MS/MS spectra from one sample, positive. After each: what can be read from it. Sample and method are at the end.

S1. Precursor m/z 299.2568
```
#1 (55.055 494) <C4H7+>
#2 (57.070 875) <C4H9+>
#3 (69.070 893) <C5H9+>
#4 (71.086 926) <C5H11+>
#5 (81.070 932) <C6H9+>
#6 (83.086 961) <C6H11+>
#7 (85.102 494) <C6H13+>
#8 (95.085 999) <C7H11+>
#9 (97.101 800) <C7H13+>
#10 (109.102 528)
```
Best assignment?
C18H35O3+; most likely C18H34O3 as [M+H]+. No structure assigned. Likely class: Fatty Acyls. Observed at 6.0 min.
Possible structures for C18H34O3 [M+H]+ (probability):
- 9-Oxooctadecanoic acid, CCCCCCCCCC(=O)CCCCCCCC(=O)O, p=46%
- 10-Oxooctadecanoic acid, CCCCCCCCC(=O)CCCCCCCCC(=O)O, p=5%
- FA 18:1+1O, CCCCCCCCC1OC1CCCCCCCC(=O)O, p=4%
- something else, p=45%

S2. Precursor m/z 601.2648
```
#1 (243.112 84) <C14H15N2O2+>
#2 (255.112 37)
#3 (271.143 30)
#4 (285.123 127) <C16H17N2O3+>
#5 (299.138 999) <C17H19N2O3+>
#6 (300.142 273)
#7 (301.120 24)
#8 (301.156 64) <C17H21N2O3+>
#9 (303.133 141) <C16H19N2O4+>
#10 (304.136 27)
```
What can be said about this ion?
Composition C33H37N4O7+; not identified further. Likely class: Tetrapyrroles and derivatives. Observed at 4.2 min.

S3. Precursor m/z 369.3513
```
#1 (81.070 434) <C6H9+>
#2 (83.086 261) <C6H11+>
#3 (95.085 539) <C7H11+>
#4 (109.101 508) <C8H13+>
#5 (123.117 263) <C9H15+>
#6 (135.117 437) <C10H15+>
#7 (147.117 822) <C11H15+>
#8 (149.133 328) <C11H17+>
#9 (161.132 682) <C12H17+>
#10 (369.351 999) <C27H45+ precursor>
```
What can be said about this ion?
Composition C27H45+; not identified further. Likely class: Steroids and steroid derivatives. Observed at 4.3 min.

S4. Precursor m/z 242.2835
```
#1 (57.070 395) <C4H9+>
#2 (71.086 254) <C5H11+>
#3 (81.070 70)
#4 (83.086 50) <C6H11+>
#5 (85.101 138) <C6H13+>
#6 (95.086 88)
#7 (97.102 24) <C7H13+>
#8 (109.102 48)
#9 (226.184 68)
#10 (242.284 999) <C16H36N+ precursor>
```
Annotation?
Composition C16H36N+; not identified further. Likely class: Organonitrogen compounds. Observed at 5.3 min.

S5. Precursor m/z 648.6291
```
#1 (81.071 53) <C6H9+>
#2 (82.065 144) <C5H8N+>
#3 (184.076 44)
#4 (219.138 47) <C14H19O2+>
#5 (262.252 321) <C18H32N+>
#6 (263.255 83)
#7 (264.241 51)
#8 (264.268 999) <C18H34N+>
#9 (265.271 213)
#10 (282.279 77) <C18H36NO+>
```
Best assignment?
Lipid: Cer 42:2;O2 (C42H81NO3, [M+H]+). Only the total of carbons and double bonds is known. Observed at 4.5 min.

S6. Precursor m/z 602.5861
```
#1 (67.054 587) <C5H7+>
#2 (69.070 527) <C5H9+>
#3 (81.070 687) <C6H9+>
#4 (83.085 437) <C6H11+>
#5 (95.085 544) <C7H11+>
#6 (364.356 888) <C24H46NO+>
#7 (584.575 999) <C40H74NO+>
#8 (585.578 578)
#9 (586.591 766)
#10 (602.586 860) <C40H76NO2+ precursor>
```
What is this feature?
Precursor ion composition C40H76NO2+; no structure assigned. Observed at 6.5 min.

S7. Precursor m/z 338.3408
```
#1 (55.055 24) <C4H7+>
#2 (57.070 47) <C4H9+>
#3 (69.070 35) <C5H9+>
#4 (71.086 41) <C5H11+>
#5 (83.086 54) <C6H11+>
#6 (85.102 32) <C6H13+>
#7 (95.086 34) <C7H11+>
#8 (97.102 38) <C7H13+>
#9 (195.830 33)
#10 (338.341 999) <C22H44NO+ precursor>
```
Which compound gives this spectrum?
Composition C22H44NO+; not identified further. Observed at 6.2 min.

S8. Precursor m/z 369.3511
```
#1 (81.070 479) <C6H9+>
#2 (83.085 280) <C6H11+>
#3 (95.085 511) <C7H11+>
#4 (109.101 519) <C8H13+>
#5 (135.117 528) <C10H15+>
#6 (147.117 856) <C11H15+>
#7 (149.132 273) <C11H17+>
#8 (161.132 665) <C12H17+>
#9 (175.148 247) <C13H19+>
#10 (369.351 999) <C27H45+ precursor>
```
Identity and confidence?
Composition C27H45+; not identified further. Likely class: Steroids and steroid derivatives. Observed at 6.8 min.

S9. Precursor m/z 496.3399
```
#1 (60.081 46) <C3H10N+>
#2 (86.096 183) <C5H12N+>
#3 (104.107 786) <C5H14NO+>
#4 (105.110 43)
#5 (125.000 60) <C2H6O4P+>
#6 (184.073 999) <C5H15NO4P+>
#7 (185.077 63)
#8 (478.329 44) <C24H49NO6P+>
#9 (496.340 118) <C24H51NO7P+ precursor>
```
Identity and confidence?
Level 3: LPC 16:0 | C24H50NO7P | [M+H]+. Observed at 5.2 min.

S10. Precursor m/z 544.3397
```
#1 (60.081 61) <C3H10N+>
#2 (86.096 204) <C5H12N+>
#3 (104.107 898) <C5H14NO+>
#4 (105.110 60)
#5 (125.000 78) <C2H6O4P+>
#6 (184.073 999) <C5H15NO4P+>
#7 (185.077 55)
#8 (526.330 33)
#9 (544.340 86) <C28H51NO7P+ precursor>
```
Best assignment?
Level 3: LPC 20:4 | C28H50NO7P | [M+H]+. Observed at 5.0 min.

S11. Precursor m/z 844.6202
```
#1 (57.034 66) <C3H5O+>
#2 (57.071 142) <C4H9+>
#3 (71.086 76) <C5H11+>
#4 (81.070 81) <C6H9+>
#5 (83.086 72) <C6H11+>
#6 (86.096 699) <C5H12N+>
#7 (95.086 65) <C7H11+>
#8 (146.982 999) <C2H5NaO4P+>
#9 (184.073 879)
#10 (283.266 50)
```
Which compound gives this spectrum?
Lipid PC O-40:5 (C48H88NO7P, [M+Na]+); chains and positions are not fixed. This ion alone may not settle the call. Observed at 7.0 min.

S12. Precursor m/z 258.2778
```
#1 (57.070 465) <C4H9+>
#2 (58.074 25)
#3 (69.071 28) <C5H9+>
#4 (71.086 355) <C5H11+>
#5 (72.089 24)
#6 (85.101 239) <C6H13+>
#7 (104.108 76)
#8 (230.252 118)
#9 (240.234 22)
#10 (258.279 999) <C16H36NO+ precursor>
```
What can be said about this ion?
Composition C16H36NO+; not identified further. Observed at 5.2 min.

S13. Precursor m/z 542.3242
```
#1 (60.081 26)
#2 (86.096 146) <C5H12N+>
#3 (104.107 234) <C5H14NO+>
#4 (105.110 23)
#5 (125.000 59) <C2H6O4P+>
#6 (184.073 999) <C5H15NO4P+>
#7 (185.077 55)
```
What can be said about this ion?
Fragments are those of a lysophosphatidylcholine. Mass fits LPC 20:5, C28H48NO7P, as [M+H]+. Observed at 4.9 min.

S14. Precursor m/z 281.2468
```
#1 (57.070 875) <C4H9+>
#2 (67.055 373) <C5H7+>
#3 (69.070 999) <C5H9+>
#4 (71.086 806) <C5H11+>
#5 (81.070 704) <C6H9+>
#6 (83.086 851) <C6H11+>
#7 (95.085 866) <C7H11+>
#8 (97.101 695) <C7H13+>
#9 (109.101 441) <C8H13+>
#10 (111.117 391) <C8H15+>
```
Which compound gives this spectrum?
Composition C18H33O2+; not identified further. Likely class: Fatty Acyls. Observed at 6.1 min.

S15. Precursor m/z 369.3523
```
#1 (81.070 500) <C6H9+>
#2 (85.028 403)
#3 (95.085 607) <C7H11+>
#4 (109.101 664) <C8H13+>
#5 (123.117 306) <C9H15+>
#6 (135.117 684) <C10H15+>
#7 (147.117 999) <C11H15+>
#8 (161.132 762) <C12H17+>
#9 (175.150 289)
#10 (369.352 969) <C27H45+ precursor>
```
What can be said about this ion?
Level 4: C27H45+. Observed at 4.5 min.

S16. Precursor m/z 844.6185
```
#1 (57.070 269) <C4H9+>
#2 (69.070 70) <C5H9+>
#3 (71.086 162) <C5H11+>
#4 (83.086 79) <C6H11+>
#5 (85.102 159) <C6H13+>
#6 (86.096 858) <C5H12N+>
#7 (95.086 77) <C7H11+>
#8 (97.101 89) <C7H13+>
#9 (146.982 999) <C2H5NaO4P+>
#10 (184.073 925)
```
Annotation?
Composition C48H88NNaO7P+; not identified further. Likely class: Glycerophospholipids. This ion alone may not settle the call. Observed at 6.6 min.

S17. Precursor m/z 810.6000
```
#1 (57.070 31)
#2 (60.081 24)
#3 (81.070 27)
#4 (86.096 322) <C5H12N+>
#5 (95.085 31)
#6 (125.000 47) <C2H6O4P+>
#7 (146.982 433)
#8 (184.073 999) <C5H15NO4P+>
#9 (185.077 24)
#10 (627.524 39)
```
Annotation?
C46H85NO8P+; most likely C46H84NO8P as [M+H]+. No structure assigned. Likely class: Glycerophospholipids. Observed at 6.5 min.

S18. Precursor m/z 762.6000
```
#1 (86.096 113) <C5H12N+>
#2 (125.001 51)
#3 (184.073 999) <C5H15NO4P+>
#4 (185.077 141)
#5 (186.080 21)
```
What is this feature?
Level 3: PC 34:0 | C42H84NO8P | [M+H]+. Observed at 6.7 min.

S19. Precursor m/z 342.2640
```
#1 (60.081 81) <C3H10N+>
#2 (85.028 999) <C4H5O2+>
#3 (86.033 53)
#4 (95.017 72)
#5 (95.086 64) <C7H11+>
#6 (181.160 67)
#7 (199.172 48)
#8 (240.232 137) <C15H30NO+>
#9 (283.189 94) <C16H27O4+>
#10 (342.264 322) <C19H36NO4+ precursor>
```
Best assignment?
Fragments are those of a acylcarnitine. Mass fits CAR 12:1, C19H35NO4, as [M+H]+. Observed at 4.3 min.

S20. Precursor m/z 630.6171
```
#1 (67.055 276) <C5H7+>
#2 (69.070 334) <C5H9+>
#3 (81.070 314) <C6H9+>
#4 (83.086 325) <C6H11+>
#5 (95.085 294) <C7H11+>
#6 (264.268 332) <C18H34N+>
#7 (390.373 410) <C26H48NO+>
#8 (612.608 999) <C42H78NO+>
#9 (613.610 585)
#10 (630.617 684) <C42H80NO2+ precursor>
```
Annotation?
ceramide; Cer 18:1;O2/24:1; C42H81NO3; [M+H-H2O]+. Observed at 6.2 min.

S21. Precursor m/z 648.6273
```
#1 (82.065 142) <C5H8N+>
#2 (184.076 91)
#3 (219.135 42)
#4 (262.252 290) <C18H32N+>
#5 (263.260 69)
#6 (264.242 49)
#7 (264.268 999) <C18H34N+>
#8 (265.271 220)
#9 (282.280 97) <C18H36NO+>
#10 (299.143 49)
```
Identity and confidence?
Cer 18:1;O2/24:1, C42H81NO3, [M+H]+; ceramide by its class-specific fragments. Observed at 4.7 min.

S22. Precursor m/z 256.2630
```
#1 (57.070 141) <C4H9+>
#2 (69.071 44) <C5H9+>
#3 (71.086 77) <C5H11+>
#4 (81.070 34) <C6H9+>
#5 (83.086 41) <C6H11+>
#6 (85.102 56) <C6H13+>
#7 (88.076 95) <C4H10NO+>
#8 (95.086 47) <C7H11+>
#9 (102.092 36)
#10 (256.263 999) <C16H34NO+ precursor>
```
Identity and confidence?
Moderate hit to Palmitamide, CCCCCCCCCCCCCCCC(N)=O; C16H33NO as [M+H]+. The formula is firmer than the structure. The spectrum does not place double bonds or branches. (Lipids and lipid-like molecules / Fatty Acyls). Observed at 5.6 min.

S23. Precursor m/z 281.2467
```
#1 (55.055 400) <C4H7+>
#2 (57.070 622) <C4H9+>
#3 (67.055 342) <C5H7+>
#4 (69.070 999) <C5H9+>
#5 (71.086 605) <C5H11+>
#6 (81.070 905) <C6H9+>
#7 (83.086 939) <C6H11+>
#8 (95.085 862) <C7H11+>
#9 (97.101 845) <C7H13+>
#10 (109.101 493) <C8H13+>
```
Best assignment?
Composition C18H33O2+; not identified further. Likely class: Fatty Acyls. Observed at 6.0 min.

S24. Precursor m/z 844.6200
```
#1 (57.071 122) <C4H9+>
#2 (69.071 93) <C5H9+>
#3 (71.086 106) <C5H11+>
#4 (83.086 65) <C6H11+>
#5 (85.102 50) <C6H13+>
#6 (86.096 509) <C5H12N+>
#7 (95.086 82) <C7H11+>
#8 (146.982 668) <C2H5NaO4P+>
#9 (184.074 999)
#10 (185.078 47)
```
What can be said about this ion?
Composition C48H88NNaO7P+; not identified further. Likely class: Glycerophospholipids. This ion alone may not settle the call. Observed at 5.9 min.

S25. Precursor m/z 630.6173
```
#1 (67.054 317) <C5H7+>
#2 (69.070 424) <C5H9+>
#3 (81.070 386) <C6H9+>
#4 (83.086 339) <C6H11+>
#5 (95.085 349) <C7H11+>
#6 (264.268 423) <C18H34N+>
#7 (390.372 385) <C26H48NO+>
#8 (612.606 999) <C42H78NO+>
#9 (613.609 530)
#10 (630.618 663) <C42H80NO2+ precursor>
```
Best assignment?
[M+H-H2O]+ of Cer 18:1;O2/24:1, C42H81NO3 (rule-based lipid annotation). Observed at 7.0 min.

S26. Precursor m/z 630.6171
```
#1 (67.055 367) <C5H7+>
#2 (69.070 449) <C5H9+>
#3 (81.070 410) <C6H9+>
#4 (93.071 359) <C7H9+>
#5 (95.085 401) <C7H11+>
#6 (264.268 418) <C18H34N+>
#7 (390.372 391) <C26H48NO+>
#8 (612.606 999) <C42H78NO+>
#9 (613.609 525)
#10 (630.617 581) <C42H80NO2+ precursor>
```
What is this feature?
Fragments are those of a ceramide. Mass fits Cer 18:1;O2/24:1, C42H81NO3, as [M+H-H2O]+. Observed at 7.2 min.

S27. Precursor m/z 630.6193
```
#1 (67.055 368) <C5H7+>
#2 (69.070 344) <C5H9+>
#3 (81.071 353) <C6H9+>
#4 (83.085 334) <C6H11+>
#5 (95.085 332) <C7H11+>
#6 (264.268 381) <C18H34N+>
#7 (390.372 393) <C26H48NO+>
#8 (612.606 999) <C42H78NO+>
#9 (613.610 485)
#10 (630.617 576) <C42H80NO2+ precursor>
```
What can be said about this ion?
Cer 18:1;O2/24:1, C42H81NO3, [M+H-H2O]+; ceramide by its class-specific fragments. Observed at 6.6 min.

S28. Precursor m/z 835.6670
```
#1 (71.073 76)
#2 (86.096 999) <C5H12N+>
#3 (87.100 49)
#4 (146.982 899) <C2H5NaO4P+>
#5 (184.073 158)
#6 (652.600 452)
#7 (653.604 213)
#8 (776.592 197) <C44H84NNaO6P+>
#9 (777.597 102)
#10 (835.665 55) <C47H93N2NaO6P+ precursor>
```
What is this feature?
Composition C47H93N2NaO6P+; not identified further. Likely class: Sphingolipids. Observed at 5.9 min.

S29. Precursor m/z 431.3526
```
#1 (57.070 241) <C4H9+>
#2 (69.071 119) <C5H9+>
#3 (71.086 191) <C5H11+>
#4 (95.086 121) <C7H11+>
#5 (119.086 219) <C9H11+>
#6 (151.077 189)
#7 (165.091 243) <C10H13O2+>
#8 (167.070 999) <C9H11O3+>
#9 (193.088 120)
#10 (431.351 427) <C28H47O3+ precursor>
```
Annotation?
Composition C28H47O3+; not identified further. Observed at 5.9 min.
Possible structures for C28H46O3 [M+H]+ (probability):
- CC(=CCC1=C(O)C(C)=C(C)C(=O)C1=O)CCCC(C)CCCC(C)CCCC(C)C, p=12%
- CC1=C(C)C2=C(CCC(C)(CCCC(C)CCCC(C)CCCC(C)C)O2)C(=O)C1=O, p=3%
- Cc1c(O)cc2c(c1C)OC(C)(CCCC(C)CCCC(C)CCCC(C)C)CC2=O, p=3%
- something else, p=82%

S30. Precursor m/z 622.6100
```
#1 (82.065 193) <C5H8N+>
#2 (95.086 44) <C7H11+>
#3 (107.086 36)
#4 (184.076 52)
#5 (236.237 248) <C16H30N+>
#6 (250.255 42)
#7 (262.256 46)
#8 (264.268 999) <C18H34N+>
#9 (265.271 219)
#10 (282.284 111)
```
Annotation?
C40H80NO3+; most likely C40H79NO3 as [M+H]+. No structure assigned. Likely class: Sphingolipids. Observed at 4.4 min.

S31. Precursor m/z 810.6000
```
#1 (81.070 30)
#2 (86.096 296) <C5H12N+>
#3 (95.085 36)
#4 (125.000 39)
#5 (146.982 481)
#6 (184.073 999) <C5H15NO4P+>
#7 (185.077 31)
#8 (627.524 49)
#9 (628.529 26)
#10 (751.518 23)
```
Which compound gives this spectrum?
C46H85NO8P+; most likely C46H84NO8P as [M+H]+. No structure assigned. Likely class: Glycerophospholipids. Observed at 7.1 min.

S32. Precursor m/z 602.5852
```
#1 (55.055 457) <C4H7+>
#2 (67.055 575) <C5H7+>
#3 (69.070 472) <C5H9+>
#4 (81.071 614) <C6H9+>
#5 (83.086 456) <C6H11+>
#6 (95.085 534) <C7H11+>
#7 (364.357 773) <C24H46NO+>
#8 (584.575 999) <C40H74NO+>
#9 (586.589 617)
#10 (602.586 588) <C40H76NO2+ precursor>
```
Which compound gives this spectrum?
Precursor ion composition C40H76NO2+; no structure assigned. Observed at 6.7 min.

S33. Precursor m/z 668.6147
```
#1 (57.071 36)
#2 (71.086 29)
#3 (81.070 28)
#4 (185.081 29)
#5 (283.233 38)
#6 (283.262 999) <C18H35O2+>
#7 (284.265 223)
#8 (311.293 973) <C20H39O2+>
#9 (312.297 220)
#10 (628.899 32)
```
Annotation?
Ion formula probably C41H82NO5+. Observed at 7.1 min.

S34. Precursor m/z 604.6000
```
#1 (67.055 316) <C5H7+>
#2 (69.070 502) <C5H9+>
#3 (81.070 402) <C6H9+>
#4 (93.071 362) <C7H9+>
#5 (95.086 330) <C7H11+>
#6 (264.269 449) <C18H34N+>
#7 (364.358 672) <C24H46NO+>
#8 (586.589 999) <C40H76NO+>
#9 (587.600 476)
#10 (604.602 838) <C40H78NO2+ precursor>
```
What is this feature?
Head-group and chain ions give ceramide: Cer 18:1;O2/22:0, C40H79NO3, [M+H-H2O]+. Observed at 6.0 min.

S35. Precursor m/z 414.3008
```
#1 (76.039 999) <C2H6NO2+>
#2 (147.117 275) <C11H15+>
#3 (158.081 414) <C7H12NO3+>
#4 (161.132 317) <C12H17+>
#5 (175.148 292) <C13H19+>
#6 (201.164 561) <C15H21+>
#7 (215.179 451) <C16H23+>
#8 (321.257 377) <C24H33+>
#9 (339.268 470) <C24H35O+>
#10 (414.300 919) <C26H40NO3+ precursor>
```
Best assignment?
Composition C26H40NO3+; not identified further. Likely class: Steroids and steroid derivatives. May be an in-source fragment. Observed at 4.3 min.

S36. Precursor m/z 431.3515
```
#1 (57.070 193) <C4H9+>
#2 (71.086 170) <C5H11+>
#3 (85.101 113) <C6H13+>
#4 (151.075 243) <C9H11O2+>
#5 (165.091 95) <C10H13O2+>
#6 (167.070 999) <C9H11O3+>
#7 (168.073 112)
#8 (193.086 111) <C11H13O3+>
#9 (207.101 145) <C12H15O3+>
#10 (431.351 264) <C28H47O3+ precursor>
```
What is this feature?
Composition C28H47O3+; not identified further. Likely class: Prenol lipids. Observed at 6.3 min.

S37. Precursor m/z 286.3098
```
#1 (57.070 521) <C4H9+>
#2 (69.071 65) <C5H9+>
#3 (71.086 383) <C5H11+>
#4 (81.070 42) <C6H9+>
#5 (83.086 55) <C6H11+>
#6 (85.101 216) <C6H13+>
#7 (95.087 59) <C7H11+>
#8 (97.102 51)
#9 (109.102 36) <C8H13+>
#10 (286.310 999) <C18H40NO+ precursor>
```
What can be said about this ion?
Composition C18H40NO+; not identified further. Observed at 5.5 min.

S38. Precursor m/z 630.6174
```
#1 (67.054 430) <C5H7+>
#2 (69.070 565) <C5H9+>
#3 (81.070 428) <C6H9+>
#4 (83.086 451) <C6H11+>
#5 (95.085 439) <C7H11+>
#6 (264.268 411) <C18H34N+>
#7 (390.372 406) <C26H48NO+>
#8 (612.608 999) <C42H78NO+>
#9 (613.611 619)
#10 (630.617 772) <C42H80NO2+ precursor>
```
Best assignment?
Head-group and chain ions give ceramide: Cer 18:1;O2/24:1, C42H81NO3, [M+H-H2O]+. Observed at 5.8 min.

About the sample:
Sample origin: Homo sapiens
Acquired on: Q Exactive
Study design: Untargeted metabolomics of human plasma and stool samples to study the effect of sleep and circadian disruption. Runs include plasma and stool samples plus solvent blanks, methanol QC and standard mix runs.
Preparation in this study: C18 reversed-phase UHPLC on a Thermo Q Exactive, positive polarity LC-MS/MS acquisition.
Method: C18 RP-UHPLC, positive mode, Q Exactive
Material: blood plasma
Study: ONR HumanStudy
